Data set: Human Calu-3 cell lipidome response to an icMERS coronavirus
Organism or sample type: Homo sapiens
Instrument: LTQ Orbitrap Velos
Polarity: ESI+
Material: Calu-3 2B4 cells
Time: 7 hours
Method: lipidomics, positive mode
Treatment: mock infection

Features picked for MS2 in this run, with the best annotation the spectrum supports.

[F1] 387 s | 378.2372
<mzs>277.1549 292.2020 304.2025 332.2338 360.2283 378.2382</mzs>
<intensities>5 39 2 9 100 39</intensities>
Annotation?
Likely formula C20H31N3O4 ([M+H]+, ion C20H32N3O4+). Estimated probability 0.73.
Structure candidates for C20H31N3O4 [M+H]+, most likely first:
- CC(C)(C)C(=O)Nc1cc(NC(=O)C(C)(C)C)cc(NC(=O)C(C)(C)O)c1 (in silico), p=15%
- other, p=85%
Assigned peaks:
- 378.2382: C20H32N3O4+ (precursor)
- 360.2283: C20H30N3O3+ (H2O lost)
- 332.2338: C19H30N3O2+ (CH2O2 lost)
- 292.2020: C16H26N3O2+ (C4H6O2 lost)
- 277.1549: C15H21N2O3+

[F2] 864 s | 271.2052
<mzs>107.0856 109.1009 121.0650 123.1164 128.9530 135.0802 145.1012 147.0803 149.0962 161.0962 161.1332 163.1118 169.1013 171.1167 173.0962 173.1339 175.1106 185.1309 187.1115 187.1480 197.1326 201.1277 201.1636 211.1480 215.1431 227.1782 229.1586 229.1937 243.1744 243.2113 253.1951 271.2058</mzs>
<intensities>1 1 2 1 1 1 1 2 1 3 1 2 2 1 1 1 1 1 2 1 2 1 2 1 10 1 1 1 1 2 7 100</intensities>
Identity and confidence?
The ion is C19H27O+. Estimated probability 1.00.
Assigned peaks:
- 271.2058: C19H27O+ (precursor)
- 253.1951: C19H25+ (H2O lost)
- 243.2113: C18H27+ (CO lost)
- 243.1744: C17H23O+ (C2H4 lost)
- 229.1586: C16H21O+ (C3H6 lost)
- 215.1431: C15H19O+ (C4H8 lost)
- 211.1480: C16H19+ (C3H8O lost)
- 201.1636: C15H21+ (C4H6O lost)
- 201.1277: C14H17O+ (C5H10 lost)
- 197.1326: C15H17+ (C4H10O lost)
- 187.1480: C14H19+ (C5H8O lost)
- 187.1115: C13H15O+ (C6H12 lost)
- 173.0962: C12H13O+ (C7H14 lost)
- 171.1167: C13H15+
- 169.1013: C13H13+
- 163.1118: C11H15O+
- 161.1332: C12H17+
- 161.0962: C11H13O+
- 149.0962: C10H13O+
- 147.0803: C10H11O+
- 145.1012: C11H13+
- 135.0802: C9H11O+
- 123.1164: C9H15+
- 121.0650: C8H9O+
- 109.1009: C8H13+
- 107.0856: C8H11+

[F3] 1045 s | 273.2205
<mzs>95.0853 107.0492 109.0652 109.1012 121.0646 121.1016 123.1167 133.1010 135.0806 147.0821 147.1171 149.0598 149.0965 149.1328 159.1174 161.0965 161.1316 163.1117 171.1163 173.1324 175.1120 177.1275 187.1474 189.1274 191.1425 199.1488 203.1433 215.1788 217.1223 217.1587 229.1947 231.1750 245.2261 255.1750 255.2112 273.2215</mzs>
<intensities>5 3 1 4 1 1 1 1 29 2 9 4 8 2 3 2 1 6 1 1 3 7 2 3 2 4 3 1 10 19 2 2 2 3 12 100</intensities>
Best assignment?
Likely formula C19H28O ([M+H]+, ion C19H29O+). Likely class: Prenol lipids. Estimated probability 0.81.
Assigned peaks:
- 273.2215: C19H29O+ (precursor)
- 255.2112: C19H27+ (H2O lost)
- 245.2261: C18H29+ (CO lost)
- 231.1750: C16H23O+ (C3H6 lost)
- 229.1947: C17H25+ (C2H4O lost)
- 217.1587: C15H21O+ (C4H8 lost)
- 215.1788: C16H23+ (C3H6O lost)
- 203.1433: C14H19O+ (C5H10 lost)
- 199.1488: C15H19+ (C4H10O lost)
- 191.1425: C13H19O+ (C6H10 lost)
- 189.1274: C13H17O+ (C6H12 lost)
- 187.1474: C14H19+ (C5H10O lost)
- 177.1275: C12H17O+ (C7H12 lost)
- 175.1120: C12H15O+ (C7H14 lost)
- 173.1324: C13H17+
- 171.1163: C13H15+
- 163.1117: C11H15O+
- 161.0965: C11H13O+
- 159.1174: C12H15+
- 149.1328: C11H17+
- 149.0965: C10H13O+
- 147.1171: C11H15+
- 135.0806: C9H11O+
- 133.1010: C10H13+
- 123.1167: C9H15+
- 121.1016: C9H13+
- 121.0646: C8H9O+
- 109.1012: C8H13+
- 109.0652: C7H9O+
- 107.0492: C7H7O+
- 95.0853: C7H11+

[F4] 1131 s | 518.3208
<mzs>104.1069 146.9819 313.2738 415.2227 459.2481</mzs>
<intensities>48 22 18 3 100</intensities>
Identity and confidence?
C24H50NO7P, seen as [M+Na]+: LPC 16:0.
Assigned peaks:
- 459.2481: C21H41NaO7P+ (C3H9N lost)
- 415.2227: C19H37NaO6P+
- 313.2738: C19H37O3+
- 146.9819: C2H5NaO4P+
- 104.1069: C5H14NO+

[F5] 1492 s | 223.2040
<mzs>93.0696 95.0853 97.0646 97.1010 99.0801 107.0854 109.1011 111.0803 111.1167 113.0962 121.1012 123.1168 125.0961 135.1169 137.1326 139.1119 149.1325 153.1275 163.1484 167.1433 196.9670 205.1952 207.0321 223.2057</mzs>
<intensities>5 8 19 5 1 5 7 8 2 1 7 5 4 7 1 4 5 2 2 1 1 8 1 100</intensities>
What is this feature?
Likely formula C15H26O ([M+H]+, ion C15H27O+). Estimated probability 0.80.
Assigned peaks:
- 223.2057: C15H27O+ (precursor)
- 205.1952: C15H25+ (H2O lost)
- 167.1433: C11H19O+ (C4H8 lost)
- 163.1484: C12H19+ (C3H8O lost)
- 153.1275: C10H17O+ (C5H10 lost)
- 149.1325: C11H17+ (C4H10O lost)
- 139.1119: C9H15O+ (C6H12 lost)
- 137.1326: C10H17+ (C5H10O lost)
- 135.1169: C10H15+ (C5H12O lost)
- 125.0961: C8H13O+ (C7H14 lost)
- 123.1168: C9H15+
- 121.1012: C9H13+
- 113.0962: C7H13O+
- 111.1167: C8H15+
- 111.0803: C7H11O+
- 109.1011: C8H13+
- 107.0854: C8H11+
- 97.1010: C7H13+
- 97.0646: C6H9O+
- 95.0853: C7H11+
- 93.0696: C7H9+

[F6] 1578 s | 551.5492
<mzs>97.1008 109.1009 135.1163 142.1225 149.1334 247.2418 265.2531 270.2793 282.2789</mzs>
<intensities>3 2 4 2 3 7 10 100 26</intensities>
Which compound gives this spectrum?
The ion is C35H71N2O2+. Estimated probability 0.99.
Assigned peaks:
- 282.2789: C18H36NO+
- 270.2793: C17H36NO+
- 265.2531: C18H33O+
- 247.2418: C18H31+
- 135.1163: C10H15+

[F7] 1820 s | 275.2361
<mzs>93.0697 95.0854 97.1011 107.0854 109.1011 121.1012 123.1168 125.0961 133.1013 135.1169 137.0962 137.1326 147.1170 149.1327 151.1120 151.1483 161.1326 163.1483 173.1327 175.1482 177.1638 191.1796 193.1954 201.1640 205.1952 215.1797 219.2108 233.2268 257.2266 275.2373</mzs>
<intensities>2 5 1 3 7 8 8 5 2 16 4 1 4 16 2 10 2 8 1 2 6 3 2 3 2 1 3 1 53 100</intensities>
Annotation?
Likely formula C19H30O ([M+H]+, ion C19H31O+). Estimated probability 0.80.
Assigned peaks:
- 275.2373: C19H31O+ (precursor)
- 257.2266: C19H29+ (H2O lost)
- 219.2108: C16H27+ (C3H4O lost)
- 205.1952: C15H25+ (C4H6O lost)
- 201.1640: C15H21+ (C4H10O lost)
- 191.1796: C14H23+ (C5H8O lost)
- 177.1638: C13H21+ (C6H10O lost)
- 175.1482: C13H19+
- 163.1483: C12H19+
- 151.1483: C11H19+
- 149.1327: C11H17+
- 147.1170: C11H15+
- 137.0962: C9H13O+
- 135.1169: C10H15+
- 125.0961: C8H13O+
- 123.1168: C9H15+
- 121.1012: C9H13+
- 109.1011: C8H13+
- 107.0854: C8H11+
- 95.0854: C7H11+

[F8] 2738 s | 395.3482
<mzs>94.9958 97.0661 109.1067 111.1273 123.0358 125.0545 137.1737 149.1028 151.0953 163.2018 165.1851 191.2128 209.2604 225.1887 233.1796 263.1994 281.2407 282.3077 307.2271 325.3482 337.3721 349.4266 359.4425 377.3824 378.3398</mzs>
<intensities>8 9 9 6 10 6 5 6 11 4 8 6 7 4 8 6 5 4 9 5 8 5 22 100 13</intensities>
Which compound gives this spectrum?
Unknown.

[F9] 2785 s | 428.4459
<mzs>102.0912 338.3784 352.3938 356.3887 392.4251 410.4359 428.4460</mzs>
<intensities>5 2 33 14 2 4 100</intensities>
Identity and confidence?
The ion is C27H58NO2+. Estimated probability 0.97.
Assigned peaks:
- 428.4460: C27H58NO2+ (precursor)
- 410.4359: C27H56NO+ (H2O lost)
- 392.4251: C27H54N+ (2 H2O lost)
- 356.3887: C23H50NO+ (C4H8O lost)
- 352.3938: C24H50N+ (C3H8O2 lost)
- 338.3784: C23H48N+ (C4H10O2 lost)
- 102.0912: C5H12NO+

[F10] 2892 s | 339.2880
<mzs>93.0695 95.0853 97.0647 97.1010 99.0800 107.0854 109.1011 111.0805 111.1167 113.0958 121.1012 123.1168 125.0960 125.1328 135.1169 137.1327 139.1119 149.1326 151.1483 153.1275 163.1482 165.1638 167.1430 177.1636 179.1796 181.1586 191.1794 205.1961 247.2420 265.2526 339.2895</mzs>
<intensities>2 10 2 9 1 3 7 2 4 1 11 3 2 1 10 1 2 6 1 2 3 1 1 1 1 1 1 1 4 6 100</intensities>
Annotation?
Likely formula C21H40O4 ([M+H-H2O]+, ion C21H39O3+). Estimated probability 0.95.
Assigned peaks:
- 339.2895: C21H39O3+ (precursor)
- 265.2526: C18H33O+ (C3H6O2 lost)
- 247.2420: C18H31+ (C3H8O3 lost)
- 205.1961: C15H25+
- 191.1794: C14H23+
- 181.1586: C12H21O+
- 179.1796: C13H23+
- 177.1636: C13H21+
- 167.1430: C11H19O+
- 165.1638: C12H21+
- 163.1482: C12H19+
- 153.1275: C10H17O+
- 151.1483: C11H19+
- 149.1326: C11H17+
- 139.1119: C9H15O+
- 137.1327: C10H17+
- 135.1169: C10H15+
- 125.1328: C9H17+
- 125.0960: C8H13O+
- 123.1168: C9H15+
- 121.1012: C9H13+
- 113.0958: C7H13O+
- 111.1167: C8H15+
- 111.0805: C7H11O+
- 109.1011: C8H13+
- 107.0854: C8H11+
- 99.0800: C6H11O+
- 97.1010: C7H13+
- 97.0647: C6H9O+
- 95.0853: C7H11+
- 93.0695: C7H9+

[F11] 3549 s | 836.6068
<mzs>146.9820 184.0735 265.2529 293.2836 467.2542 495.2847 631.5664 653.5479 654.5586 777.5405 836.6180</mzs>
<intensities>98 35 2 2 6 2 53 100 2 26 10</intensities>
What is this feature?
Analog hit: PC 34:1 | [M+Na]+ | delta +54.0470 | +C4H6. Ion C46H88NNaO8P+, neutral C46H88NO8P. The formula is firmer than the structure.
Assigned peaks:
- 836.6180: C46H88NNaO8P+ (precursor)
- 495.2847: C25H45NaO6P+
- 467.2542: C23H41NaO6P+
- 146.9820: C2H5NaO4P+

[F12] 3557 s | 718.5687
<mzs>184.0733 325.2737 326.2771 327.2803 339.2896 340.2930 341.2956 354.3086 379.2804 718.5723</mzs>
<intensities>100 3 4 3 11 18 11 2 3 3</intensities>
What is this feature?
ether phosphatidylcholine; PC O-32:1; C40H80NO7P; [M+H]+. Only the total of carbons and double bonds is known.
Assigned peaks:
- 718.5723: C40H81NO7P+ (precursor)
- 339.2896: C21H39O3+
- 184.0733: C5H15NO4P+

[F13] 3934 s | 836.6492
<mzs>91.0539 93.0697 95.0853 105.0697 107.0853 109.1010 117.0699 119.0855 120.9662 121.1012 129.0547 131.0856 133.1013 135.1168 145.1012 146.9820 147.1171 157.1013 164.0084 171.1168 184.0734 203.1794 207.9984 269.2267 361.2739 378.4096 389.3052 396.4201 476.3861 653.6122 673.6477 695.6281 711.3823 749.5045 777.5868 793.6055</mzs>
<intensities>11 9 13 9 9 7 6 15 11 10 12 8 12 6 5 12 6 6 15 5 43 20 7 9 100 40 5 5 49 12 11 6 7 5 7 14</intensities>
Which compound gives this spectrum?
The ion is C49H91NO7P+. Estimated probability 0.98.
Assigned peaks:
- 673.6477: C45H85O3+
- 653.6122: C44H79NO2+•
- 476.3861: C26H55NO4P+
- 396.4201: C26H54NO+
- 389.3052: C25H41O3+
- 378.4096: C26H52N+
- 361.2739: C23H37O3+
- 269.2267: C20H29+
- 203.1794: C15H23+
- 184.0734: C5H15NO4P+
- 171.1168: C13H15+
- 157.1013: C12H13+
- 147.1171: C11H15+
- 145.1012: C11H13+
- 135.1168: C10H15+
- 133.1013: C10H13+
- 131.0856: C10H11+
- 129.0547: C6H9O3+
- 121.1012: C9H13+
- 119.0855: C9H11+
- 117.0699: C9H9+
- 109.1010: C8H13+
- 107.0853: C8H11+
- 105.0697: C8H9+
- 95.0853: C7H11+
- 93.0697: C7H9+
- 91.0539: C7H7+

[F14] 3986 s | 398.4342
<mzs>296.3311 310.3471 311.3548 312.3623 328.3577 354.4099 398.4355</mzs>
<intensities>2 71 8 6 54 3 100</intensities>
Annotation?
The ion is C26H56NO+. Estimated probability 0.99.
Assigned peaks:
- 398.4355: C26H56NO+ (precursor)
- 328.3577: C21H46NO+ (C5H10 lost)
- 312.3623: C21H46N+ (C5H10O lost)
- 310.3471: C21H44N+ (C5H12O lost)

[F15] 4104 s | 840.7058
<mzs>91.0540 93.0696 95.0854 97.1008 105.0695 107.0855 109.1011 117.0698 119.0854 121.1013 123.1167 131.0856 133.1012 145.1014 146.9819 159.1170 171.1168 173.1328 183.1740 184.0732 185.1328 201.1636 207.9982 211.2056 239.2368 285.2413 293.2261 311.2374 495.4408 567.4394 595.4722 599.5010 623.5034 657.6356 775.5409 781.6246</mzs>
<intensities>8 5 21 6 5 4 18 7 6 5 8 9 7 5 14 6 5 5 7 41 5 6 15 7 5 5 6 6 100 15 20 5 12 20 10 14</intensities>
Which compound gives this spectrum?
triacylglycerol; TG 50:6; C53H90O6; [M+NH4]+. Only the total of carbons and double bonds is known.
Assigned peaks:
- 657.6356: C48H81+
- 623.5034: C41H67O4+
- 595.4722: C39H63O4+
- 567.4394: C37H59O4+
- 495.4408: C31H59O4+
- 311.2374: C22H31O+
- 293.2261: C22H29+
- 239.2368: C16H31O+
- 211.2056: C14H27O+
- 201.1636: C15H21+
- 185.1328: C14H17+
- 183.1740: C12H23O+
- 173.1328: C13H17+
- 171.1168: C13H15+
- 159.1170: C12H15+
- 145.1014: C11H13+
- 133.1012: C10H13+
- 131.0856: C10H11+
- 123.1167: C9H15+
- 121.1013: C9H13+
- 119.0854: C9H11+
- 117.0698: C9H9+
- 109.1011: C8H13+
- 107.0855: C8H11+
- 105.0695: C8H9+
- 97.1008: C7H13+
- 95.0854: C7H11+
- 93.0696: C7H9+
- 91.0540: C7H7+

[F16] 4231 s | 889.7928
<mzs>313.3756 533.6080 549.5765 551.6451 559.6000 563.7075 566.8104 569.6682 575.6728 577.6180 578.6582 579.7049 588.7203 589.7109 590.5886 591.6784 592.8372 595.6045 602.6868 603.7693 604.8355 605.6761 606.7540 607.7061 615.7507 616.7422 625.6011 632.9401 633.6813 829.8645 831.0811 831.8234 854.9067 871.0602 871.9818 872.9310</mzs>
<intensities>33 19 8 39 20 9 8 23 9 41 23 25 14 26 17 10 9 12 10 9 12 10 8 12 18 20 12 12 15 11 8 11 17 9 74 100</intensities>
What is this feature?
Not annotated.

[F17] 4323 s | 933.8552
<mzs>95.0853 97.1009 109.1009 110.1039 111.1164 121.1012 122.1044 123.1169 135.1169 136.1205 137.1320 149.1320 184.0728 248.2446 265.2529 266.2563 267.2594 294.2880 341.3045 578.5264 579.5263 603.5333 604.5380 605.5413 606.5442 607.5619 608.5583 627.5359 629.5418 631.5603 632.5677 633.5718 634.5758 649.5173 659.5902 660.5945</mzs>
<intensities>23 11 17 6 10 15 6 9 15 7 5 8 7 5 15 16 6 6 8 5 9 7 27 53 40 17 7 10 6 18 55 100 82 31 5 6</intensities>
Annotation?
Best ion formula, uncertain: C58H113N2O6+. This ion alone may not settle the call. Estimated probability 0.62.
Assigned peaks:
- 660.5945: C42H78NO4+
- 634.5758: C40H76NO4+
- 633.5718: C40H75NO4+•
- 631.5603: C36H75N2O6+
- 606.5442: C38H72NO4+
- 341.3045: C21H41O3+
- 265.2529: C18H33O+
- 149.1320: C11H17+
- 137.1320: C10H17+
- 135.1169: C10H15+
- 123.1169: C9H15+
- 121.1012: C9H13+
- 111.1164: C8H15+
- 109.1009: C8H13+
- 97.1009: C7H13+
- 95.0853: C7H11+

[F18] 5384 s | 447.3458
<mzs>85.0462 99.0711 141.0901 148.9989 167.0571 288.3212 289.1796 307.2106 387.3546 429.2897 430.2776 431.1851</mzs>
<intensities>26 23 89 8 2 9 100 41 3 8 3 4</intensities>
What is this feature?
The ion is C28H47O4+. Estimated probability 0.91.
Assigned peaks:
- 289.1796: C18H25O3+
- 141.0901: C8H13O2+
